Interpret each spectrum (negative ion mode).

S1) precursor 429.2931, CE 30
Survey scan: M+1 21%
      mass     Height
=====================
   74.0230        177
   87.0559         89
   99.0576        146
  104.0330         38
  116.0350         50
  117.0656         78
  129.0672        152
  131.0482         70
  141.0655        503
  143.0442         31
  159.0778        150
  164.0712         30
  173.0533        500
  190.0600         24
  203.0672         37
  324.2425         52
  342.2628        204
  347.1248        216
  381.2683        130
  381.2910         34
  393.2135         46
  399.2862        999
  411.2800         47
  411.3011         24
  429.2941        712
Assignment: Ion C22H41N2O6-, likely [M-H]- of C22H42N2O6; structure open. (p = 0.97). Retention 2.9 min.
Structure candidates for C22H42N2O6 [M-H]-, most likely first: 0.24 N-3-hydroxy-13-methyl-hexadecanoyl glycyl-serine, CC(C)CCCCCCCCCCCC(O)CC(=O)NCC(=O)NC(CO)C(=O)O; 0.08 CCCCCCCCCCCCCCC(O)CC(=O)NCC(=O)NC(CO)C(=O)O (in silico); 0.68 other
Peaks: m/z 429.2941 precursor; m/z 399.2862 C21H39N2O5- loss of CH2O; m/z 342.2628 C19H36NO4- loss of C3H5NO2; m/z 159.0778 C6H11N2O3-; m/z 141.0655 C6H9N2O2-; m/z 129.0672 C5H9N2O2-; m/z 117.0656 C4H9N2O2-; m/z 116.0350 C4H6NO3-; m/z 99.0576 C4H7N2O-; m/z 87.0559 C3H7N2O-; m/z 74.0230 C2H4NO2-

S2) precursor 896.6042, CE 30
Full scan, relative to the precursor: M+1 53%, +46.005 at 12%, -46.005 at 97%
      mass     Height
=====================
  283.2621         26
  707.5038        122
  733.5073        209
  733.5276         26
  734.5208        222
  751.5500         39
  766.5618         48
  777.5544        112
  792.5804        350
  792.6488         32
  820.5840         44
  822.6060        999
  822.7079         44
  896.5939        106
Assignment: The ion is C49H87NO11P-. Another ion of the same compound would help confirm this. (p = 0.91). Retention 1.9 min.
Peaks: m/z 896.5939 precursor; m/z 822.6060 C47H85NO8P- loss of C2H2O3; m/z 820.5840 C47H83NO8P- loss of C2H4O3

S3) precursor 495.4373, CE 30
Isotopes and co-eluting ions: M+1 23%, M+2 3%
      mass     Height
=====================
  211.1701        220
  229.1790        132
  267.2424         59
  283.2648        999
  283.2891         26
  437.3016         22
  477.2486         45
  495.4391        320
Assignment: Ion C31H59O4-, likely [M-H]- of C31H60O4; structure open. (p = 0.98). Retention 2.5 min.
Structure candidates for C31H60O4 [M-H]-, most likely first: 0.48 7-octadecanoyloxytridecanoic acid, CCCCCCCCCCCCCCCCCC(=O)OC(CCCCCC)CCCCCC(=O)O; 0.16 3-octadecanoyloxytridecanoic acid, CCCCCCCCCCCCCCCCCC(=O)OC(CCCCCCCCCC)CC(=O)O; 0.36 other
Peaks: m/z 495.4391 precursor; m/z 283.2648 C18H35O2-; m/z 229.1790 C13H25O3-; m/z 211.1701 C13H23O2-

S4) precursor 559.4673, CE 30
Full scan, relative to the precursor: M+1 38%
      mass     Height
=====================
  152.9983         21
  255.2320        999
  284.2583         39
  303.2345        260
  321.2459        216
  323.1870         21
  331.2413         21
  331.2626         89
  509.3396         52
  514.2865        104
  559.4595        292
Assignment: Ion C36H63O4-, likely [M-H]- of C36H64O4; structure open. (p = 0.98). Retention 2.4 min.
Structure candidates for C36H64O4 [M-H]-, most likely first: 0.22 10-hexadecanoyloxyicosa-11,14,17-trienoic acid, CCC=CCC=CCC=CC(CCCCCCCCC(=O)O)OC(=O)CCCCCCCCCCCCCCC; 0.03 CCCCCCCCCCCCCCCC(=O)OCC1(C)CCCC2(C)C(CCC(C)CC(=O)O)C(C)=CCC12 (in silico); 0.75 other
Peaks: m/z 331.2626 C22H35O2-; m/z 321.2459 C20H33O3-; m/z 303.2345 C20H31O2-; m/z 255.2320 C16H31O2-

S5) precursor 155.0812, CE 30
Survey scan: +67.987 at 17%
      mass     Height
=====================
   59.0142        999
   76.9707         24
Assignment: The ion is C7H11N2O2-. (p = 0.97). Retention 2.4 min.
Peaks: m/z 59.0142 C2H3O2- loss of C5H8N2

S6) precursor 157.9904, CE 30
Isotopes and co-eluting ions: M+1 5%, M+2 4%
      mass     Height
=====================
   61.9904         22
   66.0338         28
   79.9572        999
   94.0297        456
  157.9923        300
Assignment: Ion C5H4NO3S-, likely [M-H]- of C5H5NO3S; structure open. (p = 0.99). Retention 2.1 min.
Structure candidates for C5H5NO3S [M-H]-, most likely first: 0.21 pyridine-3-sulfonic acid, O=S(=O)(O)c1cccnc1; 0.06 pyridine-2-sulfonic acid, O=S(=O)(O)c1ccccn1; 0.05 pyridine-4-sulfonic acid, O=S(=O)(O)c1ccncc1; 0.68 other
Peaks: m/z 157.9923 precursor; m/z 94.0297 C5H4NO- loss of O2S

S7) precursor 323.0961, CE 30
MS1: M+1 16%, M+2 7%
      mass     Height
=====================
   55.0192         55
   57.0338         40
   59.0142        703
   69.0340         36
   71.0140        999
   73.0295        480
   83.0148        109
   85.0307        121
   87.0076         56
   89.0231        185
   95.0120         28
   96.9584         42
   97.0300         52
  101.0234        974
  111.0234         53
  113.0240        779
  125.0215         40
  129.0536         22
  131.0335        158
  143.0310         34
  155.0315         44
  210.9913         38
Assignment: The ion is C12H19O10-. May be an in-source fragment. (p = 0.95). Retention 1.8 min.
Peaks: m/z 131.0335 C5H7O4-; m/z 113.0240 C5H5O3-; m/z 101.0234 C4H5O3-; m/z 97.0300 C5H5O2-; m/z 89.0231 C3H5O3-; m/z 87.0076 C3H3O3-; m/z 85.0307 C4H5O2-; m/z 83.0148 C4H3O2-; m/z 73.0295 C3H5O2-; m/z 71.0140 C3H3O2-; m/z 59.0142 C2H3O2-; m/z 55.0192 C3H3O-

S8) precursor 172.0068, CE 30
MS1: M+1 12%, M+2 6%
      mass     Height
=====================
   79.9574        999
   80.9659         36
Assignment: Ion C6H6NO3S-, likely [M-H]- of C6H7NO3S; structure open. (p = 0.98). Retention 2.0 min.
Structure candidates for C6H7NO3S [M-H]-, most likely first: 0.31 Metanilic acid, Nc1cccc(S(=O)(=O)O)c1; 0.17 Sulfanilic acid, Nc1ccc(S(=O)(=O)O)cc1; 0.11 Aniline-2-sulfonic acid, Nc1ccccc1S(=O)(=O)O; 0.03 7-azabicyclo[2.2.1]hepta-2,5-diene-2-sulfonic acid, O=S(=O)(O)C1=CC2C=CC1N2; 0.38 other

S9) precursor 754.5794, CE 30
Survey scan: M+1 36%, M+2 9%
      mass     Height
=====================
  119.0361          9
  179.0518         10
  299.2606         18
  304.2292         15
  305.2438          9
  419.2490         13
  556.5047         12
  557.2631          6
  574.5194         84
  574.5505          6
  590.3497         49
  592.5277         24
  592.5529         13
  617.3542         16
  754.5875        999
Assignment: Ion C43H80NO9-, likely [M-H]- of C43H81NO9; structure open. (p = 1.00). Retention 1.8 min.
Peaks: m/z 754.5875 precursor; m/z 592.5529 C41H70NO-; m/z 592.5277 C37H70NO4-; m/z 574.5194 C37H68NO3-; m/z 556.5047 C37H66NO2-; m/z 304.2292 C19H30NO2-; m/z 299.2606 C18H35O3-; m/z 179.0518 C13H7O-; m/z 119.0361 C4H7O4-

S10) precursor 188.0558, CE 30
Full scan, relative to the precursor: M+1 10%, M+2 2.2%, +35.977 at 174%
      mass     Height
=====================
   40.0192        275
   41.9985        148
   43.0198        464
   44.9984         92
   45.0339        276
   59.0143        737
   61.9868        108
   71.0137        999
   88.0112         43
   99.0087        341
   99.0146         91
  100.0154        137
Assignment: The ion is C7H10NO5-. (p = 0.99). Retention 1.8 min.
Peaks: m/z 99.0087 C4H3O3- loss of C3H7NO2; m/z 71.0137 C3H3O2-; m/z 59.0143 C2H3O2-; m/z 45.0339 C2H5O-; m/z 44.9984 CHO2-; m/z 43.0198 C2H3O-; m/z 41.9985 CNO-; m/z 40.0192 C2H2N-

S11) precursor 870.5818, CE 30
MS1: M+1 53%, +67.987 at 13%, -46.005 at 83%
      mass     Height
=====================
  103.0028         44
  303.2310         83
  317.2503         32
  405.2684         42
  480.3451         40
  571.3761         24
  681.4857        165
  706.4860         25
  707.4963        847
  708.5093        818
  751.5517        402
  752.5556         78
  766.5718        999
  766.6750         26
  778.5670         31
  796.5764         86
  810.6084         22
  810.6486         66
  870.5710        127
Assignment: The ion is C47H85NO11P-. Another ion of the same compound would help confirm this. (p = 0.96). Retention 1.9 min.
Peaks: m/z 751.5517 C40H80O10P-; m/z 681.4857 C39H70O7P-; m/z 480.3451 C24H51NO6P-; m/z 303.2310 C20H31O2-; m/z 103.0028 C3H3O4-

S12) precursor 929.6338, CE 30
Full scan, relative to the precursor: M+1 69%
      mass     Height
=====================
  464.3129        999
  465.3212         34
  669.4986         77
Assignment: The ion is C46H95N2O12P2-. Class: Glycerophospholipids. Another ion of the same compound would help confirm this. (p = 0.98). Retention 3.0 min.

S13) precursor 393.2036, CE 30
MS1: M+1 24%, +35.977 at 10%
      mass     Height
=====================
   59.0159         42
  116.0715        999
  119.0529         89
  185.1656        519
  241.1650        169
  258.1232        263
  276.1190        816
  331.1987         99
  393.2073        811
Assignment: Ion C20H29N2O6-, likely [M-H]- of C20H30N2O6; structure open. (p = 0.91). Retention 2.7 min.
Peaks: m/z 393.2073 precursor; m/z 185.1656 C10H21N2O-; m/z 116.0715 C5H10NO2-

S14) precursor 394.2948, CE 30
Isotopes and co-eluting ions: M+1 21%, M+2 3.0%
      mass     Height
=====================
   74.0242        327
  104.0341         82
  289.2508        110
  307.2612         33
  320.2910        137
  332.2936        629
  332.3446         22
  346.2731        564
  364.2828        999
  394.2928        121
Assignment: Ion C23H40NO4-, likely [M-H]- of C23H41NO4; structure open. (p = 0.96). Retention 2.0 min.
Peaks: m/z 394.2928 precursor; m/z 364.2828 C22H38NO3- loss of CH2O; m/z 346.2731 C22H36NO2- loss of CH4O2; m/z 289.2508 C20H33O-; m/z 104.0341 C3H6NO3-; m/z 74.0242 C2H4NO2-

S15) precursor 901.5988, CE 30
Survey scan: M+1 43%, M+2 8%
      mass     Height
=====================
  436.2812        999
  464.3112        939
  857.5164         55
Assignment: The ion is C44H91N2O12P2-. Another ion of the same compound would help confirm this. (p = 0.96). Retention 3.0 min.

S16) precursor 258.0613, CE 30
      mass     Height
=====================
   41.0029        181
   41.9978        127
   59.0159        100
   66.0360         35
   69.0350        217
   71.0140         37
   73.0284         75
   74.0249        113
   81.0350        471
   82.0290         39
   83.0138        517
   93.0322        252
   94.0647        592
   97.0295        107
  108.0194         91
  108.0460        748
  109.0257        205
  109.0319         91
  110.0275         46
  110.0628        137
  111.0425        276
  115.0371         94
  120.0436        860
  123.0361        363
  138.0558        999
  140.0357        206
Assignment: Ion C10H12NO7-, likely [M-H]- of C10H13NO7; structure open. (p = 0.94). Retention 3.0 min.
Peaks: m/z 140.0357 C6H6NO3-; m/z 138.0558 C7H8NO2-; m/z 110.0628 C6H8NO-; m/z 108.0460 C6H6NO-; m/z 97.0295 C5H5O2-; m/z 94.0647 C6H8N-; m/z 83.0138 C4H3O2-; m/z 81.0350 C5H5O-; m/z 74.0249 C2H4NO2-; m/z 73.0284 C3H5O2-; m/z 69.0350 C4H5O-; m/z 41.9978 CNO-; m/z 41.0029 C2HO-

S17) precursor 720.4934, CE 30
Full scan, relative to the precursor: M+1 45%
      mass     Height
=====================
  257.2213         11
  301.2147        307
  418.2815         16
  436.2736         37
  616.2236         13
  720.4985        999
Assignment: Ion C41H71NO7P-, likely [M-H]- of C41H72NO7P; structure open. (p = 0.95). Retention 1.7 min.
Peaks: m/z 720.4985 precursor; m/z 301.2147 C20H29O2-

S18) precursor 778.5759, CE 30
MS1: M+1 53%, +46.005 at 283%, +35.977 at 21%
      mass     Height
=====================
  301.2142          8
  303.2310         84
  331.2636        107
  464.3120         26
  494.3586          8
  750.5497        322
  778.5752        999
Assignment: Ion C45H81NO7P-, likely [M-H]- of C45H82NO7P; structure open. (p = 0.98). Retention 2.3 min.
Peaks: m/z 778.5752 precursor; m/z 750.5497 C43H77NO7P- loss of C2H4; m/z 464.3120 C23H47NO6P-; m/z 331.2636 C22H35O2-; m/z 303.2310 C20H31O2-

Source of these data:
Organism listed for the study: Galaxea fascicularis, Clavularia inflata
MS platform: ABI Sciex 6600 TripleTOF
Time: 72 h
Treatment: heat stress (33 °C)
Material: whole coral holobiont
Method: HILIC, negative mode
Sample: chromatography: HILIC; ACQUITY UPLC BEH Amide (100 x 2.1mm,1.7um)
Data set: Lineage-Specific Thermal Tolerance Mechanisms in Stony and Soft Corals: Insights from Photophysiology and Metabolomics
